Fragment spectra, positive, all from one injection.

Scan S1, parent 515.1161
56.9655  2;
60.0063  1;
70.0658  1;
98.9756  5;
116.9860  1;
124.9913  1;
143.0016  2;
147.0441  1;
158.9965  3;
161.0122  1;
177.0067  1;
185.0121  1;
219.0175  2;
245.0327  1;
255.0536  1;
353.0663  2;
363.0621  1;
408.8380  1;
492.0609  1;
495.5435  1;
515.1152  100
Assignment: No confident match or formula. CE 27.5.

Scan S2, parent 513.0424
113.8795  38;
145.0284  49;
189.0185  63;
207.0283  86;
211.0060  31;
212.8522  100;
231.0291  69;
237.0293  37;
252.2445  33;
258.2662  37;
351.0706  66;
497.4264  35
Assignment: No annotation. CE 27.5.

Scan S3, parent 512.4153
55.0550  6 [C4H7+];
57.0707  61 [C4H9+];
67.0550  4;
69.0706  8 [C5H9+];
70.0658  8;
71.0862  44 [C5H11+];
73.0655  5 [C4H9O+];
81.0707  2;
83.0860  4;
85.1017  31 [C6H13+];
86.0973  2;
87.0447  4 [C4H7O2+];
88.0716  3;
88.0760  14;
89.0602  100 [C4H9O2+];
95.0860  2;
97.1016  5 [C7H13+];
99.1171  6 [C7H15+];
102.0915  10;
107.0706  3;
111.1171  6 [C8H15+];
113.1328  4;
117.0911  6 [C6H13O2+];
133.0858  62 [C6H13O3+];
135.1018  2;
177.1121  24 [C8H17O4+];
213.2226  2;
221.1378  5 [C10H21O5+];
228.2320  3;
239.1489  4 [C10H23O6+];
256.2630  30 [C16H34NO+];
257.2477  5 [C16H33O2+];
283.2628  32;
301.2738  7;
327.2005  18 [C14H31O8+];
495.3889  17 [C26H55O8+ loss of NH3]
Assignment: The ion is C26H58NO8+. Class: Organooxygen compounds. Confidence 1.00. CE 27.5.

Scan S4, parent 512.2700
53.0393  3;
55.0550  5 [C4H7+];
61.0291  2;
67.0549  4;
69.0342  8 [C4H5O+];
69.0706  6 [C5H9+];
70.0657  2;
73.0290  2;
79.0548  11 [C6H7+];
81.0340  4 [C5H5O+];
81.0705  11 [C6H9+];
83.0496  7 [C5H7O+];
85.0290  42 [C4H5O2+];
91.0394  3;
91.0546  21 [C7H7+];
93.0703  84 [C7H9+];
95.0494  7 [C6H7O+];
95.0859  12 [C7H11+];
97.0289  13 [C5H5O2+];
97.0651  15 [C6H9O+];
105.0448  3;
105.0703  8 [C8H9+];
107.0858  100 [C8H11+];
109.0288  3;
109.0649  5 [C7H9O+];
109.1014  4;
121.1011  4;
127.0390  11 [C6H7O3+];
135.1167  85 [C10H15+];
137.1324  2;
145.0494  19 [C6H9O4+];
147.0438  4;
153.1271  23 [C10H17O+];
163.0601  7 [C6H11O5+];
178.0863  3;
183.1373  3
Assignment: C22H42NO12+; most likely C22H38O12 as [M+NH4]+. No structure assigned. Class: Prenol lipids. Confidence 0.97. CE 27.5.

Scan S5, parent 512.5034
55.0549  4 [C4H7+];
57.0707  32 [C4H9+];
58.0658  2;
67.0549  4 [C5H7+];
69.0706  4;
70.0658  30 [C4H8N+];
71.0862  16 [C5H11+];
73.0290  3;
81.0704  4;
83.0859  5 [C6H11+];
85.1016  9 [C6H13+];
88.0761  40 [C4H10NO+];
95.0858  6 [C7H11+];
102.0916  30 [C5H12NO+];
109.1013  2;
228.2317  6 [C14H30NO+];
256.2631  85 [C16H34NO+];
274.2742  8 [C16H36NO2+];
283.2626  100 [C18H35O2+];
284.2664  3;
311.2939  6 [C20H39O2+];
512.5031  96 [C32H66NO3+ precursor]
Assignment: The ion is C32H66NO3+. Confidence 0.99. CE 27.5.

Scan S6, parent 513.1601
69.0342  2;
71.0498  23 [C4H7O+];
81.0340  3;
85.0291  2;
85.0653  5 [C5H9O+];
97.0291  4;
109.0285  3;
113.0598  5 [C6H9O2+];
123.0441  12 [C7H7O2+];
127.0392  3;
127.0754  12 [C7H11O2+];
131.0703  7 [C6H11O3+];
133.0283  10 [C8H5O2+];
145.0493  2;
145.0858  69 [C7H13O3+];
151.0388  5 [C8H7O3+];
179.0337  100 [C9H7O4+]
Assignment: The ion is C23H29O13+. Class: Coumarins and derivatives. Confidence 1.00. CE 27.5.

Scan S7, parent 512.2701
55.0550  4;
69.0343  8 [C4H5O+];
69.0706  4 [C5H9+];
79.0548  15 [C6H7+];
81.0703  7 [C6H9+];
85.0290  31 [C4H5O2+];
91.0548  25 [C7H7+];
93.0704  85 [C7H9+];
95.0498  10 [C6H7O+];
95.0860  13 [C7H11+];
97.0286  8 [C5H5O2+];
103.0547  5 [C8H7+];
105.0701  11 [C8H9+];
107.0494  7 [C7H7O+];
107.0858  100 [C8H11+];
109.0653  4 [C7H9O+];
121.0653  5 [C8H9O+];
127.0392  11 [C6H7O3+];
131.0493  5 [C9H7O+];
135.1168  87 [C10H15+];
145.0495  16 [C6H9O4+];
149.0599  6 [C9H9O2+];
153.1272  16 [C10H17O+];
161.0598  26 [C10H9O2+];
161.0963  5 [C11H13O+];
163.0602  7 [C6H11O5+];
163.0756  8 [C10H11O2+];
167.0701  10 [C9H11O3+];
177.0542  4 [C10H9O3+];
181.0859  9 [C10H13O3+];
189.0909  20 [C12H13O2+];
191.0707  7 [C11H11O3+];
192.0778  4;
207.1014  28 [C12H15O3+];
209.0797  9;
361.1644  5
Assignment: C22H42NO12+; most likely C22H38O12 as [M+NH4]+. No structure assigned. Class: Prenol lipids. Confidence 0.94. CE 27.5.

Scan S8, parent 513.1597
69.0342  3;
71.0498  37 [C4H7O+];
81.0341  5 [C5H5O+];
85.0289  3;
85.0653  9 [C5H9O+];
91.0549  2;
95.0496  2;
97.0285  5 [C5H5O2+];
107.0858  3;
109.0285  3;
113.0596  7 [C6H9O2+];
123.0440  10 [C7H7O2+];
127.0390  4;
127.0752  19 [C7H11O2+];
131.0702  8 [C6H11O3+];
133.0283  10 [C8H5O2+];
145.0856  100 [C7H13O3+];
151.0390  4;
163.0753  5 [C10H11O2+];
179.0336  86 [C9H7O4+];
181.0860  4;
191.0911  2;
199.0966  2;
299.1120  2
Assignment: The ion is C23H29O13+. Class: Coumarins and derivatives. Confidence 1.00. CE 27.5.

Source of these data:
Species named by the depositors: Clematis chinensis
MS platform: Q Exactive
Dataset: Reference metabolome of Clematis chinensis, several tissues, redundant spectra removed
